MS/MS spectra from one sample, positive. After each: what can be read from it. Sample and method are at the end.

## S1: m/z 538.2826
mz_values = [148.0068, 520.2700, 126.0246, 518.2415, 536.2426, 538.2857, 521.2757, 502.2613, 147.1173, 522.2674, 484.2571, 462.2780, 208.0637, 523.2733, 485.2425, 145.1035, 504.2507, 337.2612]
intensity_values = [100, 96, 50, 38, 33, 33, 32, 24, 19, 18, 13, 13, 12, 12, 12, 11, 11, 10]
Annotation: Likely formula C26H45NO7S ([M+Na]+, ion C26H45NNaO7S+). Estimated probability 0.95. Observed at 3.9 min.
Ranked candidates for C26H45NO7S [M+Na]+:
  taurohyocholic acid, CC(CCC(=O)NCCS(=O)(=O)O)C1CCC2C3C(O)C(O)C4CC(O)CCC4(C)C3CCC12C (0.10)
  CC(CCC(=O)NCCS(=O)(=O)O)C1CCC2C3C(O)CC4CC(O)CCC4(C)C3(O)CCC12C (0.05)
  CC(CCC(=O)NCCS(=O)(=O)O)C1CCC2C3C(O)CC4CC(O)CCC4(C)C3C(O)CC12C (0.03)
  none of these (0.82)
Assigned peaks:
  145.1035 C8H17S+
  147.1173 C11H15+
  148.0068 C4H6NO3S+
  208.0637 C7H14NO4S+
  520.2700 C26H43NNaO6S+ (H2O lost)
  538.2857 C26H45NNaO7S+ precursor

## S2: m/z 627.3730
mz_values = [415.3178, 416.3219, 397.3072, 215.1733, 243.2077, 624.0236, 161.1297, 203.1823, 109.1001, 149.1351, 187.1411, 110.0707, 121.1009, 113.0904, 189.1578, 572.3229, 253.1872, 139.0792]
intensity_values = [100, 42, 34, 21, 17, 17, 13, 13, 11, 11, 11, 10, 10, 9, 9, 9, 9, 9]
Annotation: Composition C33H55O11+; not identified further. Estimated probability 0.96. Observed at 5.6 min.
Assigned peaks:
  109.1001 C8H13+
  121.1009 C9H13+
  243.2077 C18H27+
  397.3072 C27H41O2+
  415.3178 C27H43O3+

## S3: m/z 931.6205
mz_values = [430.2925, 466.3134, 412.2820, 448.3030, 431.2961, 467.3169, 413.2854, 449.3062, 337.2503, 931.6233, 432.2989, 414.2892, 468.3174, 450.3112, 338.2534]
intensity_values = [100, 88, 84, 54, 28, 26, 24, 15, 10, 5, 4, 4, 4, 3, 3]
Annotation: Composition C52H87N2O12+; not identified further. Estimated probability 1.00. Observed at 5.0 min.
Assigned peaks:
  412.2820 C26H38NO3+
  430.2925 C26H40NO4+
  931.6233 C52H87N2O12+ precursor

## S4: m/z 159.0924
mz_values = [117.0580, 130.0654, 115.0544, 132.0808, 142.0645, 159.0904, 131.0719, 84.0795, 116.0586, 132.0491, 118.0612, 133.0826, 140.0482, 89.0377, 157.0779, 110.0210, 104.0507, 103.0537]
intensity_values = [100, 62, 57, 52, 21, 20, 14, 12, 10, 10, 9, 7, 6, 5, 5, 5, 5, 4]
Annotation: Likely formula C10H10N2 ([M+H]+, ion C10H11N2+). Likely class: Indoles and derivatives. Estimated probability 0.92. Observed at 3.4 min.
Ranked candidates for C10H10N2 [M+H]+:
  1,2,3,4-tetrahydropyrrolo[2,3-b]indole, c1ccc2c3c([nH]c2c1)NCC3 (0.22)
  3-(aziridin-2-yl)-1H-indole, c1ccc2c(C3CN3)c[nH]c2c1 (0.10)
  2-(1H-indol-3-yl)ethanimine, N=CCc1c[nH]c2ccccc12 (0.06)
  none of these (0.62)
Assigned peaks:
  89.0377 C7H5+ (C3H6N2 lost)
  104.0507 C7H6N+ (C3H5N lost)
  115.0544 C9H7+ (CH4N2 lost)
  130.0654 C9H8N+ (CH3N lost)
  132.0808 C9H10N+ (HCN lost)
  142.0645 C10H8N+ (NH3 lost)
  159.0904 C10H11N2+ precursor

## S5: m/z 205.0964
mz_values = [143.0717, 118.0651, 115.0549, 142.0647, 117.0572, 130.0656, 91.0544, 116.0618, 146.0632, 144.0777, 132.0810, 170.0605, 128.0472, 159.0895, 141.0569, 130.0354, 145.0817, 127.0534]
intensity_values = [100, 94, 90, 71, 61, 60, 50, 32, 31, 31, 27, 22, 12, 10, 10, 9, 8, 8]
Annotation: Likely formula C11H12N2O2 ([M+H]+, ion C11H13N2O2+). Estimated probability 0.86. Observed at 2.8 min.
Assigned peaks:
  91.0544 C7H7+
  115.0549 C9H7+ (C2H6N2O2 lost)
  118.0651 C8H8N+ (C3H5NO2 lost)
  127.0534 C10H7+ (CH6N2O2 lost)
  130.0656 C9H8N+ (C2H5NO2 lost)
  132.0810 C9H10N+ (C2H3NO2 lost)
  142.0647 C10H8N+ (CH5NO2 lost)
  170.0605 C11H8NO+ (H2O + NH3 lost)

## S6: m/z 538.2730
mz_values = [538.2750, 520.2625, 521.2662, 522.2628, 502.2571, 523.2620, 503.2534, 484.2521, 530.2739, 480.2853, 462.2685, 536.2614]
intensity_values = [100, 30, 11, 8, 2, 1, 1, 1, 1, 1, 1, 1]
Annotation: Ion C28H34F2N7O2+; neutral C28H33F2N7O2, RDBE 15; structure open. Observed at 3.8 min.
Assigned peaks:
  502.2571 C28H30F2N7+ (2 H2O lost)
  520.2625 C28H32F2N7O+ (H2O lost)
  538.2750 C28H34F2N7O2+ precursor

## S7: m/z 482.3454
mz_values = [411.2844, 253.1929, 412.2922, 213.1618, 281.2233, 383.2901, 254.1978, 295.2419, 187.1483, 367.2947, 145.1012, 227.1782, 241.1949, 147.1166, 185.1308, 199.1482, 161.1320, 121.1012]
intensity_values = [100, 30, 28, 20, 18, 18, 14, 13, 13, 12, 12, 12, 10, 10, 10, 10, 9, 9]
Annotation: Likely formula C27H44O6 ([M+NH4]+, ion C27H48NO6+). Estimated probability 0.97. Observed at 5.7 min.
Assigned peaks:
  121.1012 C9H13+
  145.1012 C11H13+
  147.1166 C11H15+
  161.1320 C12H17+
  185.1308 C14H17+
  187.1483 C14H19+
  199.1482 C15H19+
  213.1618 C16H21+
  227.1782 C17H23+
  241.1949 C18H25+
  253.1929 C19H25+
  383.2901 C26H39O2+ (CH9NO4 lost)
  411.2844 C27H39O3+ (H9NO3 lost)

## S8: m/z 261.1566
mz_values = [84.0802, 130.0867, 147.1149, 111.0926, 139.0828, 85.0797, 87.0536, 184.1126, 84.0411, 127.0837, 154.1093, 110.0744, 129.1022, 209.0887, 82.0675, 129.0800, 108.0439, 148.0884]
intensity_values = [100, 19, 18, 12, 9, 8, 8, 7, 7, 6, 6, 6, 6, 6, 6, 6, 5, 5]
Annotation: Precursor ion composition C10H21N4O4+; no structure assigned. Observed at 3.4 min.
Assigned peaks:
  84.0802 C5H10N+
  87.0536 C3H7N2O+
  108.0439 C6H6NO+
  111.0926 C6H11N2+
  129.1022 C6H13N2O+
  130.0867 C6H12NO2+
  148.0884 C8H10N3+

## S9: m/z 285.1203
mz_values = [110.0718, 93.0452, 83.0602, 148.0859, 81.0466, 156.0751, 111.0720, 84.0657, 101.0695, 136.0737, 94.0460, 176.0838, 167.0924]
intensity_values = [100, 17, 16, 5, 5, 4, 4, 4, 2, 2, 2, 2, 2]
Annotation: Likely formula C11H16N4O5 ([M+H]+, ion C11H17N4O5+). Estimated probability 0.95. Observed at 3.3 min.
Ranked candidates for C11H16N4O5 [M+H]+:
  Glutamylhistidine, NC(CCC(=O)O)C(=O)NC(Cc1c[nH]cn1)C(=O)O (0.22)
  none of these (0.78)
Assigned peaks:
  81.0466 C4H5N2+
  83.0602 C4H7N2+
  93.0452 C5H5N2+
  110.0718 C5H8N3+
  148.0859 C8H10N3+
  156.0751 C6H10N3O2+

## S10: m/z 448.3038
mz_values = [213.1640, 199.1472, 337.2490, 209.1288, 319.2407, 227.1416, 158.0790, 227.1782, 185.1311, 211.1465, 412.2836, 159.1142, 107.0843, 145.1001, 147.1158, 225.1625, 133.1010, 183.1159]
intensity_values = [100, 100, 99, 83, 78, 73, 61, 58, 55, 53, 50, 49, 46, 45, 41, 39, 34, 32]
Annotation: Composition C26H42NO5+; not identified further. Estimated probability 1.00. Observed at 5.0 min.
Assigned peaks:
  107.0843 C8H11+
  133.1010 C10H13+
  145.1001 C11H13+
  147.1158 C11H15+
  183.1159 C14H15+
  185.1311 C14H17+
  199.1472 C15H19+
  211.1465 C16H19+
  213.1640 C16H21+
  225.1625 C17H21+
  227.1416 C16H19O+
  227.1782 C17H23+
  319.2407 C24H31+
  337.2490 C24H33O+
  412.2836 C26H38NO3+ (2 H2O lost)

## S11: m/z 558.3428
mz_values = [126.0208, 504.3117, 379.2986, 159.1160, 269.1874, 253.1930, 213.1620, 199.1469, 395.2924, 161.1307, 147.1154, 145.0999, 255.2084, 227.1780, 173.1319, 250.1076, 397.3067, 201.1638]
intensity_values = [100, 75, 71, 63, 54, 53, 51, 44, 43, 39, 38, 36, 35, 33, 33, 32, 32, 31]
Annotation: Likely formula C29H51NO7S ([M+H]+, ion C29H52NO7S+). Estimated probability 0.88. Observed at 4.9 min.
Ranked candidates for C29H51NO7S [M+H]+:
  CC(CCCC(C)C1CCC2C3C(O)CC4CC(O)CC(O)C4(C)C3CCC12C)C(=O)NCCS(=O)(=O)O (0.08)
  CC(CCCC(C)C1CCC2C3C(O)CC4CC(O)CCC4(C)C3CC(O)C12C)C(=O)NCCS(=O)(=O)O (0.04)
  none of these (0.88)
Assigned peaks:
  126.0208 C2H8NO3S+
  145.0999 C11H13+
  147.1154 C11H15+
  159.1160 C12H15+
  161.1307 C12H17+
  173.1319 C13H17+
  199.1469 C15H19+
  201.1638 C15H21+
  213.1620 C16H21+
  227.1780 C17H23+
  250.1076 C13H16NO4+
  253.1930 C19H25+
  255.2084 C19H27+
  269.1874 C19H25O+
  395.2924 C27H39O2+
  397.3067 C27H41O2+
  504.3117 C29H46NO4S+ (3 H2O lost)

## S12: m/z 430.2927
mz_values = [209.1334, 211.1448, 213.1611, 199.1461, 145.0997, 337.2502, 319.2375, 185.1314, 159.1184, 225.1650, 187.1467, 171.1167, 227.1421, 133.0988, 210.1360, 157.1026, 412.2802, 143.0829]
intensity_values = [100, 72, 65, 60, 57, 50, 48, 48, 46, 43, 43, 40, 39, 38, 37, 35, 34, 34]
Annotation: Composition C26H40NO4+; not identified further. Estimated probability 1.00. Observed at 5.0 min.
Assigned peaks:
  145.0997 C11H13+
  157.1026 C12H13+
  159.1184 C12H15+
  171.1167 C13H15+
  185.1314 C14H17+
  187.1467 C14H19+
  199.1461 C15H19+
  209.1334 C16H17+
  213.1611 C16H21+
  225.1650 C17H21+
  227.1421 C16H19O+
  337.2502 C24H33O+ (C2H7NO3 lost)
  412.2802 C26H38NO3+ (H2O lost)

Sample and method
Source: Mus musculus
MS platform: maXis
Preparation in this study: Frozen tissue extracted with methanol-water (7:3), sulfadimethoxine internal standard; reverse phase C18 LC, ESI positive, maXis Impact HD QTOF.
Extract: methanol-water (7:3)
Health: healthy
Treatment: gavage of Glycocholic acid
Method: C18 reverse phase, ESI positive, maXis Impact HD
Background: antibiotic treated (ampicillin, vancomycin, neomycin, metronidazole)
Material: jejunum
Title: Antibiotic Mice All Tissue
Keywords: Antibiotics, Bile Acids, Mice tissue
